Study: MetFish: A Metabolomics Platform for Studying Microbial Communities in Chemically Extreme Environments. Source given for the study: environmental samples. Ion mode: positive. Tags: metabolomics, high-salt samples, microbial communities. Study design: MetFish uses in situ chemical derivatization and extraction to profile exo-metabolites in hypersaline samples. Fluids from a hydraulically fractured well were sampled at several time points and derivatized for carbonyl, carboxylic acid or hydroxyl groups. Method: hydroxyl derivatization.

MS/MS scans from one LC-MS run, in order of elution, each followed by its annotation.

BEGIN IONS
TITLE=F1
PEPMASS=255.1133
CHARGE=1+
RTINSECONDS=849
255.1135 100 precursor
210.1158 12
240.0900 9
241.0975 7 C14H13N2O2+ (CH2 lost)
196.1001 5
211.0633 3
211.1222 3 C14H15N2+ (CO2 lost)
167.0733 2
166.0654 2 C12H8N+ (C3H7NO2 lost)
184.1132 2 C13H14N+ (C2HNO2 lost)
209.1076 2 C14H13N2+ (CH2O2 lost)
210.0558 2 C13H8NO2+ (C2H7N lost)
233.0883 1
212.0708 1 C13H10NO2+ (C2H5N lost)
END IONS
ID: Ion formula C15H15N2O2+; adduct and structure open.
Structure candidates for C15H14N2O2 [M+H]+, most likely first: C[N+](C)=C1C=CC(=Nc2ccc(C(=O)[O-])cc2)C=C1 (in silico) 9%; C[N+](C)=C1C=CC(=Nc2cccc(C(=O)[O-])c2)C=C1 (in silico) 5%; none of these 86%

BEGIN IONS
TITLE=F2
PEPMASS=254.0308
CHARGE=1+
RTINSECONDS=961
236.0205 100 C11H10NOS2+ (H2O lost)
176.0534 11 C10H10NS+ (CH2O2S lost)
237.0234 7
208.0257 4 C10H10NS2+ (CH2O2 lost)
END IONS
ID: C11H12NO2S2+; most likely C11H11NO2S2 as [M+H]+. No structure assigned.
Structure candidates for C11H11NO2S2 [M+H]+, most likely first: 4-(1,3-benzothiazol-2-ylsulfanyl)butanoic acid, O=C(O)CCCSc1nc2ccccc2s1 23%; O=C(O)CCCn1c(=S)sc2ccccc21 (in silico) 10%; 4-(2-sulfanylidene-3H-1,3-benzothiazol-5-yl)butanoic acid, O=C(O)CCCc1ccc2sc(=S)[nH]c2c1 6%; none of these 61%

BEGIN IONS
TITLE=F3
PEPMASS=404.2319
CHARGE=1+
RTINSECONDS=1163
89.0604 100 C4H9O2+
133.0864 44 C6H13O3+
71.0864 35 C5H11+
195.1233 32
307.2486 22 C16H35O5+ (H3NO3S lost)
57.0708 21 C4H9+
177.1127 11 C8H17O4+
201.1854 6 C12H25O2+
107.0711 5 C4H11O3+
151.0969 5 C6H15O4+
148.0757 5
END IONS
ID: C16H38NO8S+; most likely C16H34O8S as [M+NH4]+. No structure assigned.
Structure candidates for C16H34O8S [M+NH4]+, most likely first: CCCCCCCCOCCOCCOCCOCCOS(=O)(=O)O (in silico) 20%; CCCCC(CC)COCCOCCOCCOCCOS(=O)(=O)O 4%; none of these 76%

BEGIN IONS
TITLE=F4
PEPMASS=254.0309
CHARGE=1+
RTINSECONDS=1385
87.0448 100 C4H7O2+
88.0223 37 C3H6NS+
167.9940 22 C7H6NS2+ (C4H6O2 lost)
208.0255 14 C10H10NS2+ (CH2O2 lost)
59.0501 9 C3H7O+
254.0310 7 precursor
END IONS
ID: C11H12NO2S2+; most likely C11H11NO2S2 as [M+H]+. No structure assigned.
Structure candidates for C11H11NO2S2 [M+H]+, most likely first: 4-(1,3-benzothiazol-2-ylsulfanyl)butanoic acid, O=C(O)CCCSc1nc2ccccc2s1 8%; O=COCCCSc1nc2ccccc2s1 (in silico) 4%; none of these 88%

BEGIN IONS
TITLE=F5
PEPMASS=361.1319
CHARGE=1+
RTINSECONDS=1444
168.0214 100 C8H7ClNO+
361.1321 94 precursor
182.0372 84 C9H9ClNO+
333.1006 51 C17H18ClN2O3+ (C2H4 lost)
162.0916 18 C10H12NO+
195.0693 16 C10H12ClN2+
206.0818 13 C11H12NO3+
194.0276 12
134.0604 7 C8H8NO+
315.0901 7 C17H16ClN2O2+ (C2H6O lost)
148.0759 7 C9H10NO+
334.1044 5
178.0504 5 C9H8NO3+
192.0659 4 C10H10NO3+
END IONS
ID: C19H22ClN2O3+; most likely C19H21ClN2O3 as [M+H]+. No structure assigned.
Structure candidates for C19H21ClN2O3 [M+H]+, most likely first: CCOC(=O)c1ccc(N(C)C(=O)c2ccc(N(C)C)c(Cl)c2)cc1 (in silico) 16%; none of these 84%

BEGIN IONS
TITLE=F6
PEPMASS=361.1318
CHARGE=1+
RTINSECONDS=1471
361.1320 100 precursor
168.0214 93 C8H7ClNO+
182.0372 81 C9H9ClNO+
333.1006 48 C17H18ClN2O3+ (C2H4 lost)
162.0918 15 C10H12NO+
195.0690 14 C10H12ClN2+
206.0817 12 C11H12NO3+
194.0278 9
315.0901 9 C17H16ClN2O2+ (C2H6O lost)
148.0762 6 C9H10NO+
134.0602 6 C8H8NO+
334.1033 6
192.0661 5 C10H10NO3+
178.0500 5 C9H8NO3+
END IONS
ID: C19H22ClN2O3+; most likely C19H21ClN2O3 as [M+H]+. No structure assigned.
Structure candidates for C19H21ClN2O3 [M+H]+, most likely first: CCOC(=O)c1ccc(N(C)C(=O)c2ccc(N(C)C)c(Cl)c2)cc1 (in silico) 16%; none of these 84%

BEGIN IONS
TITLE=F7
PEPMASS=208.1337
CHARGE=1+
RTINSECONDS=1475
208.1338 100 precursor
180.1024 28 C10H14NO2+ (C2H4 lost)
179.0946 25
166.9862 13
108.0814 9 C7H10N+
152.0712 6 C8H10NO2+ (C4H8 lost)
166.0869 5 C9H12NO2+ (C3H6 lost)
88.0223 4
167.9940 4
193.1104 4
136.1128 4 C9H14N+ (C3H4O2 lost)
107.0736 4
135.1048 3
151.0636 3
END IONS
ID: Ion formula C12H18NO2+; adduct and structure open. Class: Benzene and substituted derivatives.

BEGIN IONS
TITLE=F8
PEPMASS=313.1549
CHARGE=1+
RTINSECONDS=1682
148.0761 100 C9H10NO+
313.1555 70 precursor
149.0795 6
165.0793 5
134.0607 4 C8H8NO+
END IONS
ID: C18H21N2O3+; most likely C18H20N2O3 as [M+H]+. No structure assigned.
